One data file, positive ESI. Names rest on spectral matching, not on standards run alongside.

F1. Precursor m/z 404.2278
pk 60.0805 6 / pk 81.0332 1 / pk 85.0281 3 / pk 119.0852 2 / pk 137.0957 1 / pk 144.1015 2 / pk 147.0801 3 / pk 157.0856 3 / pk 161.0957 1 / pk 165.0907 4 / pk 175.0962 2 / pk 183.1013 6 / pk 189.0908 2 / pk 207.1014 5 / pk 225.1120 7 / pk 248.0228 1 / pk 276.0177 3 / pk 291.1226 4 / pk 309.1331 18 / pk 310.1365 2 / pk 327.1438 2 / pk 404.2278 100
C19H34NO8+; most likely C19H33NO8 as [M+H]+. No structure assigned. CE 25.

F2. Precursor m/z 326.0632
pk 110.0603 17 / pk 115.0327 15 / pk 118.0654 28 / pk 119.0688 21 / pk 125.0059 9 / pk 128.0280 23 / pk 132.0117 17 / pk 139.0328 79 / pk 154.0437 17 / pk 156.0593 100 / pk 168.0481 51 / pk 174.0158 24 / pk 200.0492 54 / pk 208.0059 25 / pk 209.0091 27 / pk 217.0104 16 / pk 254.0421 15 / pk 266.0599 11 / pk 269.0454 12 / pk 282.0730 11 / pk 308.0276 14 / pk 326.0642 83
C13H16N3O3S2+; most likely C13H15N3O3S2 as [M+H]+. No structure assigned. CE 25.

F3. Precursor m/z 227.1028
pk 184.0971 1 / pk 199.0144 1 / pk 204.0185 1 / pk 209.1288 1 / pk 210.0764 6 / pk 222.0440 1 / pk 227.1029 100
Ion formula C10H15N2O4+; adduct and structure open. CE 10.
Possible structures for C10H14N2O4 [M+H]+ (probability): Porphobilinogen, NCc1[nH]cc(CCC(=O)O)c1CC(=O)O 0.19; 5-amino-2-(furan-2-ylmethylamino)-5-oxopentanoic acid, NC(=O)CCC(NCc1ccco1)C(=O)O 0.04; something else 0.77

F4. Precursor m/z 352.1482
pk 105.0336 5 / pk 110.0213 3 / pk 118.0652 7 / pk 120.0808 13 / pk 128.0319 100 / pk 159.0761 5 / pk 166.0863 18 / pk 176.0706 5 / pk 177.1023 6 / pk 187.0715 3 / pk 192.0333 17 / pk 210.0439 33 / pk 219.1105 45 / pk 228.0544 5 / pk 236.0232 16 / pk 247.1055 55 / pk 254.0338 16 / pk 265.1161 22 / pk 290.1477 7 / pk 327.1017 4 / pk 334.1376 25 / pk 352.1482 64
C14H23N3NaO6+; most likely C14H23N3O6 as [M+Na]+. No structure assigned. CE 30.

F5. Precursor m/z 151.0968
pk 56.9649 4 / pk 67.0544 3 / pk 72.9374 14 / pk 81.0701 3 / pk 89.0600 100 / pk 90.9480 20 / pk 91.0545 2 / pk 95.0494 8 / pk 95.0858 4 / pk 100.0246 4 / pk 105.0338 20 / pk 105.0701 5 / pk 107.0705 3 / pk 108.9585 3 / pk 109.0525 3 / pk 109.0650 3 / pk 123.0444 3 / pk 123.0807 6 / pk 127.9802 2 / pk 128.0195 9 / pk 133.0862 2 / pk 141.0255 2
C6H15O4+; most likely C6H14O4 as [M+H]+. No structure assigned. CE 20.
Possible structures for C6H14O4 [M+H]+ (probability): Triethylene glycol, OCCOCCOCCO 0.46; something else 0.54

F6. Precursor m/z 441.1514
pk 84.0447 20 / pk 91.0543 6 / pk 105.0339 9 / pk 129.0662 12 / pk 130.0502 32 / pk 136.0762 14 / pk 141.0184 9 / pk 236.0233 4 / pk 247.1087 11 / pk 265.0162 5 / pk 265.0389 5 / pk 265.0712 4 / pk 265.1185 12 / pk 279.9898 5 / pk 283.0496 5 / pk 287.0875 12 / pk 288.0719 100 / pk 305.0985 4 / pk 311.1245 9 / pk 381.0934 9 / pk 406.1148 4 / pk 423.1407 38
C19H25N2O10+; most likely C19H24N2O10 as [M+H]+. No structure assigned. Likely class: Carboxylic acids and derivatives. CE 25.
Possible structures for C19H24N2O10 [M+H]+ (probability): NC(=O)CCC(NC(=O)Cc1ccccc1)C(=O)OC1OC(C(=O)O)C(O)C(O)C1O (in silico) 0.13; something else 0.87

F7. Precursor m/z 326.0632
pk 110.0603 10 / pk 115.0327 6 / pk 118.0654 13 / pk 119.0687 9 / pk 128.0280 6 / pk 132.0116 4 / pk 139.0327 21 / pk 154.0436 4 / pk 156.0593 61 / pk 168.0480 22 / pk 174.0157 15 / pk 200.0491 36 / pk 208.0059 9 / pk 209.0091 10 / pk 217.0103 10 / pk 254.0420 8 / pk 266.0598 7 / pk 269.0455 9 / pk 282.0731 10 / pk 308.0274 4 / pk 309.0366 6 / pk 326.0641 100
C13H16N3O3S2+; most likely C13H15N3O3S2 as [M+H]+. No structure assigned. CE 20.

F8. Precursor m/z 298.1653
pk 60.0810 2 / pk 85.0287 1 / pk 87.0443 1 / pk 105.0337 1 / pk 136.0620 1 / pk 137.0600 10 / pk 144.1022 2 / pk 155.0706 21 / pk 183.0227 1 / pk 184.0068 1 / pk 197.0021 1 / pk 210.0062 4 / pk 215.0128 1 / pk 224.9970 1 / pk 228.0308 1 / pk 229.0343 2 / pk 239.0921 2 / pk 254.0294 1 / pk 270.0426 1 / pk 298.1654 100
Ion formula C15H24NO5+; adduct and structure open. CE 20.

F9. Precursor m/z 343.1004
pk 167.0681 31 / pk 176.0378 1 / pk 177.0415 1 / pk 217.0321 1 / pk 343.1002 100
C13H20NaO9+; most likely C13H20O9 as [M+Na]+. No structure assigned. CE 10.

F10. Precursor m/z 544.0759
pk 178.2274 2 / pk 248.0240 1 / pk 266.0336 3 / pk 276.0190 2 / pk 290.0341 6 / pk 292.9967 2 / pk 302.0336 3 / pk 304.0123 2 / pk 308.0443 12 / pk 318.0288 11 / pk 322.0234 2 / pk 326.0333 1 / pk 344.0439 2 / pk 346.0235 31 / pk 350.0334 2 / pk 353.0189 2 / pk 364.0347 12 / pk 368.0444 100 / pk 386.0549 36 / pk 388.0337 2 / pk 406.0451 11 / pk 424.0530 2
Level 4: C21H22NO14S+. CE 20.

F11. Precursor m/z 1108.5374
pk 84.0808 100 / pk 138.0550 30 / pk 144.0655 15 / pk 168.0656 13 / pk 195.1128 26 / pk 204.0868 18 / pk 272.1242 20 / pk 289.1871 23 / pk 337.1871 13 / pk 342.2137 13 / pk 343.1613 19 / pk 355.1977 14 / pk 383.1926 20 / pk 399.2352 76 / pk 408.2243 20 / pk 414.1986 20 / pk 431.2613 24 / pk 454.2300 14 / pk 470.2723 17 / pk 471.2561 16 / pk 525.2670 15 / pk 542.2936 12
Tentative composition C45H78N11O21+. CE 30.

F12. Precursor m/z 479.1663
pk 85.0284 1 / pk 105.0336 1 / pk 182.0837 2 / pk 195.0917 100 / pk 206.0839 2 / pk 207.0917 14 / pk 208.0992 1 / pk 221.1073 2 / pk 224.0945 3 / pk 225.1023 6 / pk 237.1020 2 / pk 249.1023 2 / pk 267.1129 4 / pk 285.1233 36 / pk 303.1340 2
C22H27N2O10+; most likely C22H26N2O10 as [M+H]+. No structure assigned. CE 50.
Possible structures for C22H26N2O10 [M+H]+ (probability): O=C(O)C1OC(OC(CC(O)C(O)CO)c2nccc3c2[nH]c2ccccc23)C(O)C(O)C1O (in silico) 0.14; O=C(O)C1OC(OC(CC(O)c2nccc3c2[nH]c2ccccc23)C(O)CO)C(O)C(O)C1O (in silico) 0.06; something else 0.80

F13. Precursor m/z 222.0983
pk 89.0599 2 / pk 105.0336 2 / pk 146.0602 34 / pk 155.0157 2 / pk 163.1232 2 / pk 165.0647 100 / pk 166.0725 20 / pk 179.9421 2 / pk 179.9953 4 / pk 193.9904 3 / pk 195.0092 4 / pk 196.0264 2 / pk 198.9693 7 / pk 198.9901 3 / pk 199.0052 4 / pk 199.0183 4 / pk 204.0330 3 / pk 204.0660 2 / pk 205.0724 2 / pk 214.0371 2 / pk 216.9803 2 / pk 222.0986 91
C9H12N5O2+; most likely C9H11N5O2 as [M+H]+. No structure assigned. Likely class: Pteridines and derivatives. CE 20.
Possible structures (probability): Isosepiapterin, CCC(=O)C1=Nc2c([nH]c(N)nc2=O)NC1 as [M+H]+ 0.30; Dihydrobiopterin, CC(O)C(O)C1=Nc2c([nH]c(N)nc2=O)NC1 as [M+H-H2O]+ 0.04; something else 0.66

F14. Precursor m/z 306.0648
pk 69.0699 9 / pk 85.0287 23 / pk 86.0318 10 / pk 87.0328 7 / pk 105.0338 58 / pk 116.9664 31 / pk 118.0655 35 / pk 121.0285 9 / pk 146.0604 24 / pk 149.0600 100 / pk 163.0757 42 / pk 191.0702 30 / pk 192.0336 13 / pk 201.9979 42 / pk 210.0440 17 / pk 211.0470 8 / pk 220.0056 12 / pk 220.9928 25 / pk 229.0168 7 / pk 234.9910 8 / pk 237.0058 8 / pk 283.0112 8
Ion formula C11H16NO7S+; adduct and structure open. Another ion of the same compound would help confirm this. CE 40.

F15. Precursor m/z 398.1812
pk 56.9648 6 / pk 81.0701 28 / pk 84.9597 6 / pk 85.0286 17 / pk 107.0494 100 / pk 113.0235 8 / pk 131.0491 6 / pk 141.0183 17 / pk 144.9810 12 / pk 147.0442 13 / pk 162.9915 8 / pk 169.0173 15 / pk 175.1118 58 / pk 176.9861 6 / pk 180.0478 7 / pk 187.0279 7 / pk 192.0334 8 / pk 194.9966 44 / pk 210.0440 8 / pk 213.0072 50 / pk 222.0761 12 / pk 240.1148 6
C19H28NO8+; most likely C19H24O8 as [M+NH4]+. No structure assigned. CE 50.

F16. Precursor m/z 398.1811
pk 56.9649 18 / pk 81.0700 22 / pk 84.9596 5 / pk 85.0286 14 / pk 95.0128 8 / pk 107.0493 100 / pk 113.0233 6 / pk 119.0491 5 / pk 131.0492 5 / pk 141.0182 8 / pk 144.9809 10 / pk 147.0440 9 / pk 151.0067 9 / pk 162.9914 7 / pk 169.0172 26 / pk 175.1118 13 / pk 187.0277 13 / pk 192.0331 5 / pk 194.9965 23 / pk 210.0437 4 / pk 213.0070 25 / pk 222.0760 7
Ion formula C19H28NO8+; adduct and structure open. CE 60.

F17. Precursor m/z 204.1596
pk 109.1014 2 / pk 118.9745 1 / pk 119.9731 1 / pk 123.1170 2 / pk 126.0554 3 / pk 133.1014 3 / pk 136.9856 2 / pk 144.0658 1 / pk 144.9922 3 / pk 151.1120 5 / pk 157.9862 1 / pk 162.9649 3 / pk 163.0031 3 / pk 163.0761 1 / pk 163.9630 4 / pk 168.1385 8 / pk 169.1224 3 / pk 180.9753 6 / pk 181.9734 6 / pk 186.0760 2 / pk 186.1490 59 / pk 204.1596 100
Ion formula C10H22NO3+; adduct and structure open. CE 10.

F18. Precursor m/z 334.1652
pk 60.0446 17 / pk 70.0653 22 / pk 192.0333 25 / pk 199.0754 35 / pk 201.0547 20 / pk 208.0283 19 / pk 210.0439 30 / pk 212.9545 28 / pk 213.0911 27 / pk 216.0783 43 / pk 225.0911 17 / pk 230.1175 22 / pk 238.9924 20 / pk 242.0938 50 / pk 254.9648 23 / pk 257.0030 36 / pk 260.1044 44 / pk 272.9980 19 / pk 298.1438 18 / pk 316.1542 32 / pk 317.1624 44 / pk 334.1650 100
C18H24NO5+; most likely C18H23NO5 as [M+H]+. No structure assigned. CE 50.

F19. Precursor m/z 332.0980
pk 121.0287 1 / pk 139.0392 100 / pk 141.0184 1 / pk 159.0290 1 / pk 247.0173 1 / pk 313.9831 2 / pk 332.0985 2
Ion formula C13H18NO9+; adduct and structure open. Likely class: Organooxygen compounds. CE 10.

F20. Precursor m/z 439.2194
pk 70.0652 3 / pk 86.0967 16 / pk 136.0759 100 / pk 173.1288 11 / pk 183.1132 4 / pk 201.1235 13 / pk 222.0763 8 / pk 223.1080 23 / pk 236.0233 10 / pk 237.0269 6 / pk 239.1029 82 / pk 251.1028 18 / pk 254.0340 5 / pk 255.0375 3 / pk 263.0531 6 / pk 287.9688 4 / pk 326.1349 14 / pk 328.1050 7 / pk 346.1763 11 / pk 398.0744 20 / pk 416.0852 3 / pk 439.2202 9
C20H31N4O7+; most likely C20H30N4O7 as [M+H]+. No structure assigned. Likely class: Polypeptides. CE 25.
Possible structures for C20H30N4O7 [M+H]+ (probability): CC(C)CC(N)C(=O)NC(CO)C(=O)NC(Cc1ccc(O)cc1)C(=O)NCC(=O)O (in silico) 0.11; CCC(C)C(N)C(=O)NC(CO)C(=O)NC(Cc1ccc(O)cc1)C(=O)NCC(=O)O (in silico) 0.06; something else 0.83

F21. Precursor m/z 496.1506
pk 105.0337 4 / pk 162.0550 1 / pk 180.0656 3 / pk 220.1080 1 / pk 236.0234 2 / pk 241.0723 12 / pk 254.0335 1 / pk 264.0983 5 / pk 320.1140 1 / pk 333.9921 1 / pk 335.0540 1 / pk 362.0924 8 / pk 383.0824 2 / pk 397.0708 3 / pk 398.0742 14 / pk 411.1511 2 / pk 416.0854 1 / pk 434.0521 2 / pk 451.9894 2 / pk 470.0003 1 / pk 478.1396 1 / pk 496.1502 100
Level 4: C21H19FN9O5+. CE 20.

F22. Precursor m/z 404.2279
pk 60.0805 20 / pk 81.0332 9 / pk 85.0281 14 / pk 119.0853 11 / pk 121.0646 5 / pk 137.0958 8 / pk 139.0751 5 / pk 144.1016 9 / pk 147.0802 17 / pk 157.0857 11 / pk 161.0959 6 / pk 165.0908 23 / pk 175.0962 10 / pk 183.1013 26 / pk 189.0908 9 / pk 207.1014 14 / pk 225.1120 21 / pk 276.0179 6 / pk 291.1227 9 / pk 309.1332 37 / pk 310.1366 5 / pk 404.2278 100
C19H34NO8+; most likely C19H33NO8 as [M+H]+. No structure assigned. CE 30.

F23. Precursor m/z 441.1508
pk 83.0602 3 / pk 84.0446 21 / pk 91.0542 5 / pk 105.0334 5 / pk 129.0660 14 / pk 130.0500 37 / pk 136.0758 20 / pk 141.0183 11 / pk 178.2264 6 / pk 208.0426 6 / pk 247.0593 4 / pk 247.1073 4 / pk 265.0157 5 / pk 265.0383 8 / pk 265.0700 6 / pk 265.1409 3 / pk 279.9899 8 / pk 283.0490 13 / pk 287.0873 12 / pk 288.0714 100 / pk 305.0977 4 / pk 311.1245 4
C19H25N2O10+; most likely C19H24N2O10 as [M+H]+. No structure assigned. Likely class: Carboxylic acids and derivatives. CE 30.
Possible structures for C19H24N2O10 [M+H]+ (probability): NC(=O)CCC(NC(=O)Cc1ccccc1)C(=O)OC1OC(C(=O)O)C(O)C(O)C1O (in silico) 0.13; something else 0.87

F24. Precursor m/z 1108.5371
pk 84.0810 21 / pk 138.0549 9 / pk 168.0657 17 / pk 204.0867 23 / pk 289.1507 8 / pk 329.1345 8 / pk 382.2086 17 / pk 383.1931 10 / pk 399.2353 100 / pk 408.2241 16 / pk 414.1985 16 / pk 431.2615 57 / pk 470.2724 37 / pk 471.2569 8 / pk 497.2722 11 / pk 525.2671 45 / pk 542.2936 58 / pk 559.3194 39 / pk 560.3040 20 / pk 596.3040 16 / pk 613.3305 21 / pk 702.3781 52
[M+H]+ of C45H77N11O21. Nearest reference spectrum (NAG)(NAM)-AqKAA[3-NH2-AA], O=C(CCC(NC(=O)C(C)NC(=O)C(C)OC1C(NC(C)=O)C(O)OC(CO)C1OC1OC(CO)C(O)C(O)C1NC(C)=O)C(N)=O)NC(CCCCNC(=O)C(C)NC(=O)C(C)N)C(=O)NC(C)C(=O)NC(C)C(=O)O; the fit is partial, so an isomer is as likely. Belongs to Organic acids and derivatives > Carboxylic acids and derivatives. CE 20.

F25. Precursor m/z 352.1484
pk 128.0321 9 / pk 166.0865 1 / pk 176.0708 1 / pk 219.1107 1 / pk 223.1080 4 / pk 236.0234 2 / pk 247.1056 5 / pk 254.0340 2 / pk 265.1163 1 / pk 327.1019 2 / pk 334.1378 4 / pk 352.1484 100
C14H23N3NaO6+; most likely C14H23N3O6 as [M+Na]+. No structure assigned. CE 15.

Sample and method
Study organism: Homo sapiens
Data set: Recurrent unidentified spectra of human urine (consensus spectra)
